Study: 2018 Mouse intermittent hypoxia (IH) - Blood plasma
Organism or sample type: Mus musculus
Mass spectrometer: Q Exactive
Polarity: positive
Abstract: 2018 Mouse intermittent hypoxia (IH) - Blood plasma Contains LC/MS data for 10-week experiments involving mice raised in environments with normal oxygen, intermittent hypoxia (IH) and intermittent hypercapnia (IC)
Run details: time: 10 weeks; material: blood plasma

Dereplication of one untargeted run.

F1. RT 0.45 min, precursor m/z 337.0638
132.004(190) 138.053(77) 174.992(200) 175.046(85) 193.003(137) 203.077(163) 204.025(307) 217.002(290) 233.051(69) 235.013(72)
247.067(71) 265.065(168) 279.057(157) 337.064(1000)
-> Unassigned.

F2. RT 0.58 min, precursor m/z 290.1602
60.081(238)[C3H10N+] 84.960(93) 85.029(869)[C4H5O2+] 101.060(154)[C5H9O2+ (C8H15NO4 lost)] 111.044(507)[C6H7O2+ (C7H17NO4 lost)] 129.055(281)[C6H9O3+ (C7H15NO3 lost)] 136.062(106) 147.066(162)[C6H11O4+ (C7H13NO2 lost)] 213.076(289)[C10H13O5+ (C3H11NO lost)] 222.044(459)
231.086(209)[C10H15O6+ (C3H9N lost)] 240.055(260) 250.039(210) 290.160(1000)[precursor]
-> Fragments are those of a acylcarnitine. Mass fits CAR 6:1;O2, C13H23NO6, as [M+H]+.

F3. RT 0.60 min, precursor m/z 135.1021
59.050(1000)[C3H7O+ (C3H8O2 lost)] 60.053(43) 76.928(24) 84.960(30) 91.054(106) 118.065(20)
-> C6H15O3+; most likely C6H14O3 as [M+H]+. No structure assigned. Confidence 0.96.
Possible structures for C6H14O3 [M+H]+ (probability): Diglyme, COCCOCCOC (44%) | poly(propylene glycol) macromolecule, CC(O)COC(C)CO (4%) | not listed (52%)

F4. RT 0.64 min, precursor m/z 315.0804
72.081(9)[C4H10N+] 125.105(6) 138.053(7)[C5H9NNaO2+ (C5H7NO6 lost)] 154.011(10)[C4H5NNaO4+ (C6H11NO4 lost)] 156.027(6)[C4H7NNaO4+ (C6H9NO4 lost)] 182.043(104)[C6H9NNaO4+ (C4H7NO4 lost)] 232.928(8) 239.064(15)[C8H12N2NaO5+ (C2H4O3 lost)] 255.047(8) 257.075(54)[C8H14N2NaO6+ (C2H2O2 lost)]
289.089(6) 315.081(1000)[precursor]
-> [M+Na]+ of EDTA (C10H16N2O8); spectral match. O=C(O)CN(CCN(CC(=O)O)CC(=O)O)CC(=O)O

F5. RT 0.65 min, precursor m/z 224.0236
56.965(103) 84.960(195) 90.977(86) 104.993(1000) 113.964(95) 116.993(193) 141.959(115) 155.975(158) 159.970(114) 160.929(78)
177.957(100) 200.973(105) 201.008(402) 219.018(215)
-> No confident match or formula.
